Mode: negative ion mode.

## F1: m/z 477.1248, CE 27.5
477.125,100 C19H25O14- precursor | 152.012,45 C7H4O4-• | 108.022,30 C6H4O2-• | 109.030,18 C6H5O2- | 153.020,18 C7H5O4- | 71.014,13 C3H3O2- | 59.014,12 C2H3O2- | 89.024,9 C3H5O3- | 101.025,7 C4H5O3- | 137.025,6 C7H5O3- | 295.104,6 C11H19O9- | 118.981,5 | 177.041,5 C6H9O6- | 85.030,4 C4H5O2- | 113.025,3 C5H5O3- | 315.071,3 C13H15O9- | 93.035,3 C6H5O- | 119.035,3 C4H7O4- | 61.988,3 | 73.029,2 C3H5O2- | 125.024,2 C6H5O3- | 151.040,2 C8H7O3-
Assignment: The ion is C19H25O14-. Class: Organooxygen compounds.

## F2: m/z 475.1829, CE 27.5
89.024,100 C3H5O3- | 59.014,97 C2H3O2- | 71.014,75 C3H3O2- | 149.046,74 C5H9O5- | 101.025,46 C4H5O3- | 415.161,41 C19H27O10- (C2H4O2 lost) | 61.988,40 | 131.035,27 C5H7O4- | 88.988,25 | 295.109,22 | 113.025,19 C5H5O3- | 119.035,15 C4H7O4- | 148.040,15 | 85.030,14 | 179.057,14 C6H11O6- | 191.056,14 C7H11O6- | 145.029,14 | 73.029,12 C3H5O2- | 134.061,11 | 160.041,7 | 87.009,6 | 267.114,5
Assignment: C19H28O10, [M+CH3COO]-: Phenylethanol + Hex-Pen or an isomer (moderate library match). OCC1(O)COC(OCC2OC(OCCc3ccccc3)C(O)C(O)C2O)C1O. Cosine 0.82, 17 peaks.

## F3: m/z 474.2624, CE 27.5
78.959,100 O3P- | 474.262,63 C23H41NO7P- precursor | 171.007,20 C3H8O6P- | 152.996,19 C3H6O5P- | 277.217,12 C18H29O2- | 96.970,8 H2O4P-
Assignment: Lipid: LPE 18:3 (C23H42NO7P, [M-H]-).

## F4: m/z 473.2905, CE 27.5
473.291,100 C28H41O6- precursor | 59.014,13 C2H3O2- | 271.061,5 | 411.289,4 C27H39O3- (CH2O3 lost) | 145.030,4 C9H5O2- | 57.034,3 C3H5O- | 83.050,3 C5H7O- | 61.988,3 | 119.050,3 C8H7O- | 121.029,3 C7H5O2- | 413.232,2 C25H33O5- (C3H8O lost) | 163.040,2 C9H7O3- | 413.281,2 | 429.306,2 | 401.090,2 | 70.021,2 | 117.035,2 C8H5O- | 71.014,1 C3H3O2- | 151.004,1 | 455.279,1 C28H39O5- (H2O lost) | 367.302,1 C26H39O- | 181.071,1 C6H13O6-
Assignment: The ion is C28H41O6-.

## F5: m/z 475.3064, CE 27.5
475.306,100 C28H43O6- precursor | 415.285,56 C26H39O4- (C2H4O2 lost) | 59.014,17 C2H3O2- | 416.289,9 | 397.275,9 C26H37O3- (C2H6O3 lost) | 351.270,3 C25H35O- | 73.030,3 C3H5O2- | 369.280,2 C25H37O2-
Assignment: The ion is C28H43O6-.

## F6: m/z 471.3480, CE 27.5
471.348,100 C30H47O4- precursor | 427.358,10 C29H47O2- (CO2 lost) | 453.337,8 C30H45O3- (H2O lost) | 428.363,2 | 454.340,1 | 407.332,1 C29H43O- (CH2O2 + H2O lost) | 152.996,1
Assignment: The ion is C30H47O4-.

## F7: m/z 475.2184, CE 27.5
59.014,100 C2H3O2- | 163.061,78 C6H11O5- | 101.025,45 C4H5O3- | 71.014,33 C3H3O2- | 89.024,31 C3H5O3- | 247.082,27 C10H15O7- | 167.108,23 C10H15O2- | 103.040,22 C4H7O3- | 119.035,22 C4H7O4- | 73.030,19 C3H5O2- | 205.072,19 C8H13O6- | 85.030,15 C4H5O2- | 87.009,11 C3H3O3- | 143.035,11 C6H7O4- | 191.108,10 C12H15O2- | 131.035,9 C5H7O4- | 145.051,7 C6H9O4- | 113.025,6 C5H5O3- | 72.993,6 C2HO3- | 58.006,5 | 115.040,5 C5H7O3- | 209.118,5 C12H17O3-
Assignment: Ion C22H35O11-, likely [M-H]- of C22H36O11; structure open.
Ranked candidates for C22H36O11 [M-H]-: 0.13 CC(C)=CCCC(C)=CC(=O)OC1OC(COC2OC(C)C(O)C(O)C2O)C(O)C(O)C1O; 0.87 not listed

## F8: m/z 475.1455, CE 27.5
121.030,100 C7H5O2- | 59.014,14 C2H3O2- | 89.025,13 C3H5O3- | 71.014,12 C3H3O2- | 151.040,11 C8H7O3- | 101.025,6 C4H5O3- | 293.088,6 C11H17O9- | 149.046,5 C5H9O5- | 125.025,4 C6H5O3- | 119.035,4 | 122.033,4 | 415.125,4 | 113.025,3 | 131.035,3
Assignment: The ion is C20H27O13-.

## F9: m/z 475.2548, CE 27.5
59.014,100 C2H3O2- | 137.025,17 C7H5O3- | 93.035,16 C6H5O- | 337.092,9 | 175.040,8 C10H7O3- | 160.017,7 | 71.014,6 C3H3O2- | 89.024,4 C3H5O3- | 113.025,4 | 101.025,4 | 415.233,4 | 61.988,3 | 155.108,3
Assignment: The ion is C23H39O10-.

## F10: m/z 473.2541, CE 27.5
473.254,100 C27H37O7- precursor | 413.233,51 C25H33O5- (C2H4O2 lost) | 59.015,13 C2H3O2- | 395.223,8 C25H31O4- (C2H6O3 lost) | 414.237,8 | 73.030,3 C3H5O2- | 351.233,3 C24H31O2- | 367.227,2 C24H31O3- | 297.186,2 C20H25O2- | 61.989,2 | 59.011,2
Assignment: The ion is C27H37O7-.

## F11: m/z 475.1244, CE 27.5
161.025,100 C9H5O3- | 145.030,91 C9H5O2- | 431.135,60 C22H23O9- (CO2 lost) | 475.124,42 C23H23O11- precursor | 133.030,32 C8H5O2- | 117.035,22 C8H5O- | 61.988,18 | 59.014,18 C2H3O2- | 135.045,13 C8H7O2- | 107.050,12 C7H7O- | 71.014,11 C3H3O2- | 323.077,8 C15H15O8- | 432.138,8 | 179.035,8 C9H7O4- | 457.115,7 C23H21O10- (H2O lost) | 307.082,7 C15H15O7- | 119.050,6 C8H7O- | 101.025,6 C4H5O3- | 122.038,6 | 123.046,5 C7H7O2- | 73.029,5 C3H5O2- | 162.028,5
Assignment: Ion formula probably C23H23O11-.

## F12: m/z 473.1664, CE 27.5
473.166,100 C21H29O12- precursor | 429.176,68 C20H29O10- (CO2 lost) | 249.062,49 C9H13O8- | 59.014,34 C2H3O2- | 113.025,34 C5H5O3- | 179.108,32 C11H15O2- | 85.030,29 C4H5O2- | 71.014,25 C3H3O2- | 75.009,25 C2H3O3- | 267.072,19 C9H15O9- | 99.009,15 C4H3O3- | 87.009,11 C3H3O3- | 135.118,9 C10H15- | 72.993,8 C2HO3- | 95.014,8 C5H3O2- | 430.181,7 | 89.025,6 C3H5O3- | 231.052,6 C9H11O7- | 117.019,5 C4H5O4- | 57.035,5 C3H5O- | 61.988,4 | 73.029,3 C3H5O2-
Assignment: The ion is C21H29O12-.

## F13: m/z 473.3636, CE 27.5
473.362,100 C30H49O4- precursor | 413.342,7 C28H45O2- (C2H4O2 lost) | 455.315,4 | 71.050,3 C4H7O- | 411.327,3 C28H43O2- (C2H6O2 lost) | 57.034,2 C3H5O- | 70.974,1 | 409.347,1 C29H45O- (CH2O2 + H2O lost) | 427.321,1 C28H43O3- (C2H6O lost) | 393.316,1 C28H41O- (C2H8O3 lost) | 414.347,1 | 413.268,1 | 109.066,1 C7H9O- | 83.051,1 C5H7O- | 456.322,1 | 60.993,1 CHO3- | 69.034,1 C4H5O- | 412.326,1
Assignment: The ion is C30H49O4-.

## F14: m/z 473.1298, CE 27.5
473.130,100 C20H25O13- precursor | 105.019,39 C3H5O4- | 327.093,39 C11H19O11- | 145.030,35 C9H5O2- | 163.040,24 C9H7O3- | 119.050,21 C8H7O- | 205.050,16 C11H9O4- | 87.009,16 C3H3O3- | 161.061,15 C10H9O2- | 265.071,12 C13H13O6- | 71.014,12 C3H3O2- | 59.014,11 C2H3O2- | 99.009,9 C4H3O3- | 89.024,8 C3H5O3- | 101.024,8 C4H5O3- | 177.056,8 C10H9O3- | 161.024,6 C9H5O3- | 235.061,6 C12H11O5- | 179.035,5 C9H7O4- | 133.066,5 C9H9O- | 147.030,5 C5H7O5- | 341.089,5 C15H17O9-
Assignment: Ion C20H25O13-, likely [M-H]- of C20H26O13; structure open.
Ranked candidates for C20H26O13 [M-H]-: 0.09 O=C(C=Cc1ccc(O)cc1)OCC1OC(OCC(O)C(O)C(O)C(=O)O)C(O)C(O)C1O (in silico); 0.04 O=C(C=Cc1ccc(O)cc1)OCC1OC(OCC(O)C(O)(CO)C(=O)O)C(O)C(O)C1O (in silico); 0.03 O=C(C=Cc1ccc(O)cc1)OCC1OC(OC(C(O)CO)C(O)C(=O)O)C(O)C(O)C1O (in silico); 0.84 not listed

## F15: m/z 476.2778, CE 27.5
279.233,100 C18H31O2- | 78.959,54 O3P- | 476.278,52 C23H43NO7P- precursor | 196.038,11 C5H11NO5P- | 280.236,9 | 152.996,7 C3H6O5P- | 140.012,6 C2H7NO4P- | 171.006,6 C3H8O6P- | 96.970,3
Assignment: [M-H]- of LPE 18:2, C23H44NO7P (rule-based lipid annotation).

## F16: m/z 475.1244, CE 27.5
137.025,100 C7H5O3- | 93.035,89 C6H5O- | 337.093,53 C16H17O8- | 175.040,46 C10H7O3- | 160.017,44 | 59.014,31 C2H3O2- | 132.022,10 | 323.077,9 C15H15O8- | 193.051,9 C10H9O4- | 475.124,8 C23H23O11- precursor | 134.037,8 | 161.025,8 C9H5O3- | 71.014,6 C3H3O2- | 338.096,5 | 89.024,4 C3H5O3- | 101.025,4 | 138.028,3 | 113.024,3
Assignment: The ion is C23H23O11-. Class: Cinnamic acids and derivatives.

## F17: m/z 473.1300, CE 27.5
473.130,100 C20H25O13- precursor | 311.098,83 C11H19O10- | 89.025,43 C3H5O3- | 161.025,41 C9H5O3- | 59.014,34 C2H3O2- | 135.045,27 C8H7O2- | 179.035,25 C9H7O4- | 71.014,21 C3H3O2- | 101.025,18 C4H5O3- | 281.066,16 C13H13O7- | 221.046,13 C11H9O5- | 119.035,11 C4H7O4- | 133.030,10 C8H5O2- | 341.088,9 C15H17O9- | 113.025,9 C5H5O3- | 251.056,8 C12H11O6- | 177.056,7 C10H9O3- | 73.030,7 C3H5O2- | 131.035,6 C5H7O4- | 149.061,5 C9H9O2- | 312.101,5 | 85.029,5 C4H5O2-
Assignment: The ion is C20H25O13-.

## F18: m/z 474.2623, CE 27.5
78.959,100 O3P- | 474.262,85 C23H41NO7P- precursor | 277.217,72 C18H29O2- | 171.006,17 C3H8O6P- | 152.996,16 C3H6O5P- | 196.038,10 C5H11NO5P- | 278.220,9 | 96.970,7 H2O4P- | 140.012,6 C2H7NO4P-
Assignment: Level 3: LPE 18:3 | C23H42NO7P | [M-H]-.

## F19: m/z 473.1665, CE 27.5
473.166,100 C21H29O12- precursor | 249.061,29 C9H13O8- | 179.108,23 C11H15O2- | 59.014,21 C2H3O2- | 429.177,20 C20H29O10- (CO2 lost) | 113.025,20 C5H5O3- | 71.014,17 C3H3O2- | 85.030,17 C4H5O2- | 75.009,15 C2H3O3- | 99.009,9 C4H3O3- | 87.009,6 C3H3O3- | 135.118,6 C10H15- | 267.072,6 C9H15O9- | 61.988,5 | 89.024,5 C3H5O3- | 72.993,5 C2HO3- | 95.014,4 C5H3O2- | 125.025,4 C6H5O3- | 145.030,4 C9H5O2- | 57.035,3 C3H5O- | 73.030,3 C3H5O2- | 101.025,3 C4H5O3-
Assignment: The ion is C21H29O12-.

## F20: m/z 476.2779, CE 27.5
279.233,100 C18H31O2- | 476.278,18 C23H43NO7P- precursor | 78.959,13 O3P- | 280.236,10
Assignment: Level 3: LPE 18:2 | C23H44NO7P | [M-H]-.

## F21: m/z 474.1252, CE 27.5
474.126,100 C19H24NO13- precursor | 168.007,51 C7H4O5-• | 125.025,47 C6H5O3- | 161.025,38 C9H5O3- | 149.996,21 | 88.041,13 C3H6NO2- | 124.017,13 C6H4O3-• | 133.030,13 C8H5O2- | 61.988,12 | 313.056,8 C13H13O9- | 59.014,7 C2H3O2- | 130.051,7 C5H8NO3- | 137.025,7 C7H5O3- | 123.009,6 | 160.062,6 C6H10NO4- | 169.014,6 C7H5O5- | 71.014,5 C3H3O2- | 179.035,5 C9H7O4- | 327.086,5 | 135.046,4 C8H7O2- | 89.025,4 C3H5O3- | 331.067,4 C13H15O10-
Assignment: Ion formula probably C19H24NO13-.

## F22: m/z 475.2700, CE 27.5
475.270,100 C27H39O7- precursor | 415.249,63 C25H35O5- (C2H4O2 lost) | 59.014,11 C2H3O2- | 416.252,9 | 397.238,8 C25H33O4- (C2H6O3 lost) | 353.249,8 C24H33O2- | 369.244,5 C24H33O3- | 371.259,3 C24H35O3- | 327.232,3 C22H31O2- | 341.212,3 C22H29O3- | 315.233,2
Assignment: The ion is C27H39O7-. Class: Prenol lipids.

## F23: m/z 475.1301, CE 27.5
133.014,100 C4H5O5- | 115.004,38 C4H3O4- | 71.014,12 C3H3O2-
Assignment: Ion formula probably C16H27O16-.

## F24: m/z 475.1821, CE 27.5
88.988,100 C2HO4- | 327.087,14 C18H15O6- | 60.993,13 CHO3- | 121.030,12 C7H5O2- | 89.024,11 C3H5O3- | 59.014,5 C2H3O2- | 71.014,3
Assignment: Precursor ion composition C21H31O12-; no structure assigned.

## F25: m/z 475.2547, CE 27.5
59.014,100 C2H3O2- | 300.027,14 | 301.035,13 | 415.234,10 C21H35O8- (C2H4O2 lost) | 271.024,9 | 71.014,8 C3H3O2- | 161.046,8 C6H9O5- | 101.024,7 C4H5O3- | 113.025,5 C5H5O3- | 255.030,4 | 89.024,4 C3H5O3- | 345.191,4 C17H29O7- | 151.004,3 | 85.029,3 | 181.123,3
Assignment: The ion is C23H39O10-.
